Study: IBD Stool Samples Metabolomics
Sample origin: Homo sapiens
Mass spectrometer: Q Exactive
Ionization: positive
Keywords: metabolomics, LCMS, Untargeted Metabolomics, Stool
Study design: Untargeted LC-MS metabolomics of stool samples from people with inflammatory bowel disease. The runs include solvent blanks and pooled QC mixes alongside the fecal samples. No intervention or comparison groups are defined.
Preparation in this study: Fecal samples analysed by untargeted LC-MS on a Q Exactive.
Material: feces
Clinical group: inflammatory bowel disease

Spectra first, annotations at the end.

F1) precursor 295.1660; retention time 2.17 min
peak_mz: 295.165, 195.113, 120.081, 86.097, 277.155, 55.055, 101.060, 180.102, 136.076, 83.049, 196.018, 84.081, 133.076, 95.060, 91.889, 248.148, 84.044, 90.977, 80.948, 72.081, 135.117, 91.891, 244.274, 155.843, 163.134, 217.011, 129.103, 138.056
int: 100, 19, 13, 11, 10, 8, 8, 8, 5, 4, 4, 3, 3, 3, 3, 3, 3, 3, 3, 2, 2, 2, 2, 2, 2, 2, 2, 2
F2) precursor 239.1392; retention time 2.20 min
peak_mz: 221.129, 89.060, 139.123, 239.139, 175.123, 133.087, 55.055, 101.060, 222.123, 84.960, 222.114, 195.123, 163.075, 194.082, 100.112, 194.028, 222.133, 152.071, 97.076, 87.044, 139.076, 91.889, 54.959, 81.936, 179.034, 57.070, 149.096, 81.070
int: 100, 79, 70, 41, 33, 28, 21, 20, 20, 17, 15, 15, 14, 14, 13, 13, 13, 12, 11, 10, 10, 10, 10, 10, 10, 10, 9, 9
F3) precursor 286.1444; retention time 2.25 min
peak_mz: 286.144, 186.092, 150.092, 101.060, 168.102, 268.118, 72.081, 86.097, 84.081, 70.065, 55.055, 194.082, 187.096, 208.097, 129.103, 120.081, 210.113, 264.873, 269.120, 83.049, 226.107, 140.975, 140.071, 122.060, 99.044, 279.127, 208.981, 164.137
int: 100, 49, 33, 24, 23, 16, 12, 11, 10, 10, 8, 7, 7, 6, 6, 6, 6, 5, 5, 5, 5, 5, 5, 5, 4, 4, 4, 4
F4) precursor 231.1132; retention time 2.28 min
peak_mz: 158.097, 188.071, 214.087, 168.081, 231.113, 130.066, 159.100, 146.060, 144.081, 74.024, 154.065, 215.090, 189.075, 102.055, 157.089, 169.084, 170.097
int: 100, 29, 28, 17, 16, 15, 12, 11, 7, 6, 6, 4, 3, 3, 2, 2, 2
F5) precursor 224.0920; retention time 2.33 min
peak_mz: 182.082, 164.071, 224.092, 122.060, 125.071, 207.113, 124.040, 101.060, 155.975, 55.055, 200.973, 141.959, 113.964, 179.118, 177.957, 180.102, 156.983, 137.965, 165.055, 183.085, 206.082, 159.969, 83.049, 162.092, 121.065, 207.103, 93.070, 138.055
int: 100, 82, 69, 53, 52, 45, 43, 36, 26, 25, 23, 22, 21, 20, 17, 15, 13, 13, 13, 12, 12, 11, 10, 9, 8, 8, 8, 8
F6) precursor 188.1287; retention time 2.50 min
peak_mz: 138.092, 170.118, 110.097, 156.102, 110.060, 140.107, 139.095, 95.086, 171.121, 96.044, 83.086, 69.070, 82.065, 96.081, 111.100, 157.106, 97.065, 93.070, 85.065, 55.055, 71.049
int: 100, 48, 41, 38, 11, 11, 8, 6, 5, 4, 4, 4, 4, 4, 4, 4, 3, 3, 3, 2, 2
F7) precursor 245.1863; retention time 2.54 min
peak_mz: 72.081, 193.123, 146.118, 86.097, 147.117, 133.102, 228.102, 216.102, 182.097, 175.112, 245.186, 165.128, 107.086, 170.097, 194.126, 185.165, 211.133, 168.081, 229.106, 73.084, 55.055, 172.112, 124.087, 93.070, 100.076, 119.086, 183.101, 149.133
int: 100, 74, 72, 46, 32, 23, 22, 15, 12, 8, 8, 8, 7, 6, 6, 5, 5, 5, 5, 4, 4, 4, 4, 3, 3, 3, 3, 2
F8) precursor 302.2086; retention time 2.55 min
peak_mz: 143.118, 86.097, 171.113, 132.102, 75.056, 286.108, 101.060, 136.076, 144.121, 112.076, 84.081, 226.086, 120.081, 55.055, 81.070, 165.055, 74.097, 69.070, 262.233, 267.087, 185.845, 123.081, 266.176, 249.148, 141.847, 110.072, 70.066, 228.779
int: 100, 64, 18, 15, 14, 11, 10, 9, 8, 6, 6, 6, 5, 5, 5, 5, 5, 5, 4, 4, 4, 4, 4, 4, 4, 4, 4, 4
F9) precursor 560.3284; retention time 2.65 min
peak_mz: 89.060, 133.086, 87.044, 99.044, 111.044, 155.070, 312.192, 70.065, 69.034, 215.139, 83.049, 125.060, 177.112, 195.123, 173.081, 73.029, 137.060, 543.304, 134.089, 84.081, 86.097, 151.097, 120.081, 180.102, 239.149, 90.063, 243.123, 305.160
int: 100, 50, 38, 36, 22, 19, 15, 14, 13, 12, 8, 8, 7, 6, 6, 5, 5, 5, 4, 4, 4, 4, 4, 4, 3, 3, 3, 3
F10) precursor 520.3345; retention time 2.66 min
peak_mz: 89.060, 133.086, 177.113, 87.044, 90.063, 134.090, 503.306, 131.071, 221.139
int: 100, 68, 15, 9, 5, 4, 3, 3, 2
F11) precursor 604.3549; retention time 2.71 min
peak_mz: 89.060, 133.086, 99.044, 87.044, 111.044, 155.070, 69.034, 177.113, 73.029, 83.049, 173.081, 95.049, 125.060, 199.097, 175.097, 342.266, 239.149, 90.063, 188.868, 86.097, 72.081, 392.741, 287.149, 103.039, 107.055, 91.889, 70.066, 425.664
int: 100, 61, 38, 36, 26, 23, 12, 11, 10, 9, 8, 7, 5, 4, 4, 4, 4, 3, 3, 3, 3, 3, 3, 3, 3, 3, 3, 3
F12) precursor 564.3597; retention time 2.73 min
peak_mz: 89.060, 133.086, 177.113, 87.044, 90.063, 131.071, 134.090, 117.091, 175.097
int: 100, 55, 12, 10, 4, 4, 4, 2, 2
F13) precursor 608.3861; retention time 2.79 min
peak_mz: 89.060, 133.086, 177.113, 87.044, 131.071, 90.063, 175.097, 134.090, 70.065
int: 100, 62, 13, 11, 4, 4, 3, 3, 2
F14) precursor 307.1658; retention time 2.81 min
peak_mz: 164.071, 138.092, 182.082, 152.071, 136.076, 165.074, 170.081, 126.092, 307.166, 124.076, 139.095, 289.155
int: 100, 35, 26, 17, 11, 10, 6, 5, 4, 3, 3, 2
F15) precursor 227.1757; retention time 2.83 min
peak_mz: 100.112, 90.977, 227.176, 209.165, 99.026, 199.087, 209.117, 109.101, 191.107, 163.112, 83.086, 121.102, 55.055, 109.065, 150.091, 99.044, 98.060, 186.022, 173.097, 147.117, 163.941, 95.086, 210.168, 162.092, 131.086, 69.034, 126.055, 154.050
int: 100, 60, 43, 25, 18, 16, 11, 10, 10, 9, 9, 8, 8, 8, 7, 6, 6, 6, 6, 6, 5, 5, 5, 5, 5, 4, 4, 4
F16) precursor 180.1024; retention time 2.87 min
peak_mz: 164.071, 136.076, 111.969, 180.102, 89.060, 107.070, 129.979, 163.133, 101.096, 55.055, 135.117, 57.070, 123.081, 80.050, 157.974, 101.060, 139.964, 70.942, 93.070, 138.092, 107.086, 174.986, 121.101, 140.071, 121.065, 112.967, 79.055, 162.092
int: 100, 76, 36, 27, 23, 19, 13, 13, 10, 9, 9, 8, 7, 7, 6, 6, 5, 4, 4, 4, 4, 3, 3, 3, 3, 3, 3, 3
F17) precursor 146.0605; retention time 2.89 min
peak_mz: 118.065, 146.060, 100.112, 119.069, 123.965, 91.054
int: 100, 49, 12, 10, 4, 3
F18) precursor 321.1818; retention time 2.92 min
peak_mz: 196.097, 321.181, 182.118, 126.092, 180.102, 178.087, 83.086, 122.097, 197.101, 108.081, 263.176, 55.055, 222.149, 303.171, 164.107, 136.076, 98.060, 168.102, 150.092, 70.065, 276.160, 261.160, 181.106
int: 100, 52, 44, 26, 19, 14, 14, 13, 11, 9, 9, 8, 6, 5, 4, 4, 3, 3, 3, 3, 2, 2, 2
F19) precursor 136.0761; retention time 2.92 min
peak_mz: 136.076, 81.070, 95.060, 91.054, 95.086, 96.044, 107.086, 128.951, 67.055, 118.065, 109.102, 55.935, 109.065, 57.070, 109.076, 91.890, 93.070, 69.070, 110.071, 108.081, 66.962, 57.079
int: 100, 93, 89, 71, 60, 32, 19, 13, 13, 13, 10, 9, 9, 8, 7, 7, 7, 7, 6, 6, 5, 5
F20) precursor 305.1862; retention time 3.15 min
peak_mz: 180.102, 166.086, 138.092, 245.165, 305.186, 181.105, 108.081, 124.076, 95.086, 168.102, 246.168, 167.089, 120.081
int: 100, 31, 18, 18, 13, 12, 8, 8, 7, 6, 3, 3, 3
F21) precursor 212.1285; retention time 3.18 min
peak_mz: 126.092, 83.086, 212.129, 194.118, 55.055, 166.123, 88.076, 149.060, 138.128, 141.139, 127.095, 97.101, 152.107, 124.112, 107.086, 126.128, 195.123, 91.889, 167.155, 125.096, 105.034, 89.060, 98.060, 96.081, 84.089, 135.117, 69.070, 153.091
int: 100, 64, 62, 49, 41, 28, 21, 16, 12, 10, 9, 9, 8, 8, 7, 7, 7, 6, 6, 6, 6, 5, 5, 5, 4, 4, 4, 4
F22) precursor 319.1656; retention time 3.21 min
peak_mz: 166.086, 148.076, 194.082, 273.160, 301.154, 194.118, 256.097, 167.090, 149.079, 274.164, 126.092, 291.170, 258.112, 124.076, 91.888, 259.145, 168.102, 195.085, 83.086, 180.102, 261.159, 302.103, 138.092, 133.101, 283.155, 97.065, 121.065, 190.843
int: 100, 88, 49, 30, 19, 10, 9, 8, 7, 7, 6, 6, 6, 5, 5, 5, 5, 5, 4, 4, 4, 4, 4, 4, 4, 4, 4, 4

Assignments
F1 (295.1660): Tentative composition C15H23N2O4+. Estimated probability 0.59.
Assigned peaks: 55.055 C4H7+; 72.081 C4H10N+; 83.049 C5H7O+; 84.044 C4H6NO+; 84.081 C5H10N+; 86.097 C5H12N+; 95.060 C5H7N2+; 101.060 C5H9O2+; 120.081 C8H10N+; 129.103 C6H13N2O+; 133.076 C8H9N2+; 135.117 C10H15+; 136.076 C8H10NO+; 138.056 C7H8NO2+; 180.102 C10H14NO2+; 195.113 C10H15N2O2+; 277.155 C15H21N2O3+ (loss of H2O); 295.165 precursor
F2 (239.1392): Composition C12H19N2O3+; not identified further.
Assigned peaks: 55.055 C4H7+; 57.070 C4H9+; 81.070 C6H9+; 87.044 C4H7O2+; 97.076 C5H9N2+; 100.112 C6H14N+; 101.060 C5H9O2+; 139.076 C8H11O2+; 139.123 C8H15N2+; 149.096 C10H13O+ (loss of C2H6N2O2); 152.071 C8H10NO2+ (loss of C4H9NO); 163.075 C10H11O2+ (loss of C2H8N2O); 175.123 C11H15N2+ (loss of CH2O2 + H2O); 194.082 C10H12NO3+ (loss of C2H7N); 221.129 C12H17N2O2+ (loss of H2O); 222.114 C12H16NO3+ (loss of NH3); 239.139 precursor
Candidates for C12H15NO3 [M+NH4]+, with the chance of each: hydrocotarnine, COc1c2c(cc3c1OCO3)CCN(C)C2, p=0.14; none of these, p=0.86
F3 (286.1444): Composition C17H20NO3+; not identified further. Estimated probability 1.00.
Assigned peaks: 55.055 C4H7+; 70.065 C4H8N+; 72.081 C4H10N+; 83.049 C5H7O+; 84.081 C5H10N+; 86.097 C5H12N+; 99.044 C5H7O2+; 101.060 C5H9O2+; 120.081 C8H10N+; 122.060 C7H8NO+; 140.071 C7H10NO2+; 150.092 C9H12NO+; 168.102 C9H14NO2+; 186.092 C12H12NO+; 194.082 C10H12NO3+ (loss of C7H8); 208.097 C11H14NO3+ (loss of C6H6); 210.113 C11H16NO3+ (loss of C6H4); 286.144 precursor
F4 (231.1132): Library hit: Tetrahydroharman-3-carboxylic acid; C13H14N2O2; [M+H]+; c1ccc2c3c([nH]c2c1)C(C)NC(C(=O)O)C3. Class: Alkaloids and derivatives > Harmala alkaloids.
Assigned peaks: 74.024 C2H4NO2+; 102.055 C4H8NO2+; 130.066 C9H8N+ indolylmethyl (quinolinium); 144.081 C10H10N+ (loss of C3H5NO2); 146.060 C9H8NO+ (loss of C4H7NO); 154.065 C11H8N+ (loss of C2H7NO2); 158.097 C11H12N+ (loss of C2H3NO2); 168.081 C12H10N+ (loss of CH5NO2); 170.097 C12H12N+ (loss of CH3NO2); 188.071 C11H10NO2+ (loss of C2H5N); 214.087 C13H12NO2+ (loss of NH3); 231.113 precursor
F5 (224.0920): Ion C11H14NO4+, likely [M+H]+ of C11H13NO4; structure open. Estimated probability 0.94.
Assigned peaks: 55.055 C4H7+; 83.049 C5H7O+; 93.070 C7H9+; 101.060 C5H9O2+; 121.065 C8H9O+; 122.060 C7H8NO+; 124.040 C6H6NO2+; 138.055 C7H8NO2+ (loss of C4H6O2); 162.092 C10H12NO+ (loss of CH2O3); 164.071 C9H10NO2+ (loss of C2H4O2); 165.055 C9H9O3+ (loss of C2H5NO); 180.102 C10H14NO2+ (loss of CO2); 182.082 C9H12NO3+ (loss of C2H2O); 206.082 C11H12NO3+ (loss of H2O); 224.092 precursor
F6 (188.1287): Ion C9H18NO3+, likely [M+H]+ of C9H17NO3; structure open.
Assigned peaks: 69.070 C5H9+; 82.065 C5H8N+; 83.086 C6H11+; 95.086 C7H11+ (loss of C2H7NO3); 96.044 C5H6NO+ (loss of C4H12O2); 110.060 C6H8NO+ (loss of C3H10O2); 110.097 C7H12N+ (loss of C2H6O3); 138.092 C8H12NO+ (loss of CH6O2); 140.107 C8H14NO+ (loss of CH4O2); 156.102 C8H14NO2+ (loss of CH4O); 170.118 C9H16NO2+ (loss of H2O)
F7 (245.1863): Ion C12H25N2O3+, likely [M+H]+ of C12H24N2O3; structure open. Class: Carboxylic acids and derivatives.
Assigned peaks: 55.055 C4H7+; 72.081 C4H10N+; 86.097 C5H12N+; 107.086 C8H11+; 133.102 C10H13+; 146.118 C7H16NO2+ (loss of C5H9NO); 147.117 C11H15+ (loss of CH10N2O3); 165.128 C11H17O+ (loss of CH8N2O2); 185.165 C10H21N2O+ (loss of C2H4O2); 245.186 precursor
Candidates for C12H24N2O3 [M+H]+, with the chance of each: COC(=O)C(CC(C)C)NC(=O)C(N)C(C)C, p=0.17; none of these, p=0.83
F8 (302.2086): Ion C14H28N3O4+, likely [M+H]+ of C14H27N3O4; structure open.
Assigned peaks: 55.055 C4H7+; 69.070 C5H9+; 70.066 C4H8N+; 74.097 C4H12N+; 75.056 C2H7N2O+; 81.070 C6H9+; 84.081 C5H10N+; 86.097 C5H12N+; 101.060 C5H9O2+; 110.072 C5H8N3+; 112.076 C6H10NO+; 120.081 C8H10N+; 123.081 C8H11O+; 132.102 C6H14NO2+; 136.076 C8H10NO+; 143.118 C7H15N2O+; 165.055 C9H9O3+; 171.113 C8H15N2O2+
Candidates for C14H27N3O4 [M+H]+, with the chance of each: Gly-Ile-Ile, CCC(C)C(NC(=O)C(NC(=O)CN)C(C)CC)C(=O)O, p=0.17; Gly-Leu-Ile, CCC(C)C(NC(=O)C(CC(C)C)NC(=O)CN)C(=O)O, p=0.05; Gly-Ile-Leu, CCC(C)C(NC(=O)CN)C(=O)NC(CC(C)C)C(=O)O, p=0.04; none of these, p=0.74
F9 (560.3284): Ion C24H50NO13+, likely [M+NH4]+ of C24H46O13; structure open.
Assigned peaks: 69.034 C4H5O+; 73.029 C3H5O2+; 83.049 C5H7O+; 87.044 C4H7O2+; 89.060 C4H9O2+; 99.044 C5H7O2+; 111.044 C6H7O2+; 125.060 C7H9O2+; 133.086 C6H13O3+; 137.060 C8H9O2+; 155.070 C8H11O3+; 173.081 C8H13O4+; 177.112 C8H17O4+; 195.123 C8H19O5+; 543.304 C24H47O13+ (loss of NH3)
F10 (520.3345): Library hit: undecaethylene glycol; C22H46O12; [M+NH4]+; OCCOCCOCCOCCOCCOCCOCCOCCOCCOCCOCCO. (Organic oxygen compounds / Organooxygen compounds).
Assigned peaks: 87.044 C4H7O2+; 89.060 C4H9O2+ (piece *CCOCCO); 131.071 C6H11O3+; 133.086 C6H13O3+ (piece *CCOCCOCCO); 177.113 C8H17O4+ (piece *CCOCCOCCOCCO); 221.139 C10H21O5+ (piece *CCOCCOCCOCCOCCO); 503.306 C22H47O12+ (loss of NH3)
F11 (604.3549): Ion C26H54NO14+, likely [M+NH4]+ of C26H50O14; structure open. Estimated probability 0.91.
Assigned peaks: 69.034 C4H5O+; 73.029 C3H5O2+; 83.049 C5H7O+; 87.044 C4H7O2+; 89.060 C4H9O2+; 95.049 C6H7O+; 99.044 C5H7O2+; 111.044 C6H7O2+; 125.060 C7H9O2+; 133.086 C6H13O3+; 155.070 C8H11O3+; 173.081 C8H13O4+; 177.113 C8H17O4+; 199.097 C10H15O4+
Candidates for C26H50O14 [M+NH4]+, with the chance of each: OCCOCCOCCOCCOCCOC1COC2C(OCCOCCOCCOCCOCCO)COC12 (in silico), p=0.11; OCCOCCOCCOCCOCCOCCOC1COC2C(OCCOCCOCCOCCO)COC12 (in silico), p=0.04; none of these, p=0.85
F12 (564.3597): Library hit: dodecaethylene glycol; C24H50O13; [M+NH4]+; OCCOCCOCCOCCOCCOCCOCCOCCOCCOCCOCCOCCO. Compound class: Organic oxygen compounds > Organooxygen compounds.
Assigned peaks: 87.044 C4H7O2+; 89.060 C4H9O2+ (piece *CCOCCO); 117.091 C6H13O2+; 131.071 C6H11O3+; 133.086 C6H13O3+ (piece *CCOCCOCCO); 175.097 C8H15O4+; 177.113 C8H17O4+ (piece *CCOCCOCCOCCO)
F13 (608.3861): Level 3: C26H54O14 | [M+NH4]+ | HO-PEG13-OH or isomer | OCCOCCOCCOCCOCCOCCOCCOCCOCCOCCOCCOCCOCCO.
Assigned peaks: 87.044 C4H7O2+; 89.060 C4H9O2+; 133.086 C6H13O3+; 177.113 C8H17O4+
F14 (307.1658): Composition C16H23N2O4+; not identified further.
Assigned peaks: 126.092 C7H12NO+; 136.076 C8H10NO+; 138.092 C8H12NO+; 152.071 C8H10NO2+; 164.071 C9H10NO2+; 170.081 C8H12NO3+; 182.082 C9H12NO3+; 307.166 precursor
F15 (227.1757): Composition C12H23N2O2+; not identified further.
Assigned peaks: 55.055 C4H7+; 69.034 C4H5O+; 83.086 C6H11+; 95.086 C7H11+; 98.060 C5H8NO+; 99.044 C5H7O2+; 100.112 C6H14N+; 109.065 C7H9O+; 109.101 C8H13+; 121.102 C9H13+; 126.055 C6H8NO2+; 131.086 C10H11+ (loss of C2H12N2O2); 147.117 C11H15+ (loss of CH8N2O2); 150.091 C9H12NO+ (loss of C3H11NO); 163.112 C11H15O+ (loss of CH8N2O); 209.165 C12H21N2O+ (loss of H2O); 227.176 precursor
F16 (180.1024): Composition C10H14NO2+; not identified further. Estimated probability 0.99.
Assigned peaks: 55.055 C4H7+; 57.070 C4H9+; 80.050 C5H6N+; 93.070 C7H9+ (loss of C3H5NO2); 101.060 C5H9O2+ (loss of C5H5N); 123.081 C8H11O+ (loss of C2H3NO); 136.076 C8H10NO+ (loss of C2H4O); 138.092 C8H12NO+ (loss of C2H2O); 164.071 C9H10NO2+ (loss of CH4); 180.102 precursor
F17 (146.0605): Composition C9H8NO+; not identified further. Class: Indoles and derivatives.
Assigned peaks: 118.065 C8H8N+ (loss of CO); 146.060 precursor
F18 (321.1818): Tentative composition C17H25N2O4+.
Assigned peaks: 55.055 C4H7+; 83.086 C6H11+; 108.081 C7H10N+; 122.097 C8H12N+; 126.092 C7H12NO+; 164.107 C10H14NO+; 178.087 C10H12NO2+; 180.102 C10H14NO2+; 182.118 C10H16NO2+; 196.097 C10H14NO3+; 222.149 C13H20NO2+ (loss of C4H5NO2); 263.176 C15H23N2O2+ (loss of C2H2O2); 303.171 C17H23N2O3+ (loss of H2O); 321.181 precursor
F19 (136.0761): Composition C8H10NO+; not identified further. Estimated probability 0.97.
Assigned peaks: 67.055 C5H7+ (loss of C3H3NO); 69.070 C5H9+ (loss of C3HNO); 81.070 C6H9+ (loss of C2HNO); 91.054 C7H7+ (loss of CH3NO); 93.070 C7H9+ (loss of HNCO); 96.044 C5H6NO+ (loss of C3H4); 108.081 C7H10N+ (loss of CO); 109.065 C7H9O+ (loss of HCN); 118.065 C8H8N+ (loss of H2O); 136.076 precursor
F20 (305.1862): Composition C17H25N2O3+; not identified further. Estimated probability 0.98.
Assigned peaks: 95.086 C7H11+; 108.081 C7H10N+; 124.076 C7H10NO+; 138.092 C8H12NO+; 166.086 C9H12NO2+; 168.102 C9H14NO2+; 180.102 C10H14NO2+; 245.165 C15H21N2O+ (loss of C2H4O2); 305.186 precursor
F21 (212.1285): Composition C11H18NO3+; not identified further. Estimated probability 1.00.
Assigned peaks: 55.055 C4H7+; 83.086 C6H11+; 88.076 C4H10NO+; 96.081 C6H10N+; 97.101 C7H13+; 98.060 C5H8NO+; 105.034 C7H5O+; 107.086 C8H11+; 124.112 C8H14N+ (loss of C3H4O3); 125.096 C8H13O+ (loss of C3H5NO2); 126.092 C7H12NO+ (loss of C4H6O2); 126.128 C8H16N+ (loss of C3H2O3); 135.117 C10H15+ (loss of CH3NO3); 138.128 C9H16N+ (loss of C2H2O3); 149.060 C9H9O2+ (loss of C2H9NO); 152.107 C9H14NO+ (loss of C2H4O2); 166.123 C10H16NO+ (loss of CH2O2); 194.118 C11H16NO2+ (loss of H2O); 212.129 precursor
F22 (319.1656): Ion C17H23N2O4+, likely [M+H]+ of C17H22N2O4; structure open.
Assigned peaks: 83.086 C6H11+; 124.076 C7H10NO+; 126.092 C7H12NO+; 148.076 C9H10NO+; 166.086 C9H12NO2+; 168.102 C9H14NO2+; 180.102 C10H14NO2+; 194.082 C10H12NO3+; 194.118 C11H16NO2+; 256.097 C15H14NO3+ (loss of C2H9NO); 258.112 C15H16NO3+ (loss of C2H7NO); 259.145 C15H19N2O2+ (loss of C2H4O2); 261.159 C15H21N2O2+ (loss of C2H2O2); 273.160 C16H21N2O2+ (loss of CH2O2); 291.170 C16H23N2O3+ (loss of CO); 301.154 C17H21N2O3+ (loss of H2O)
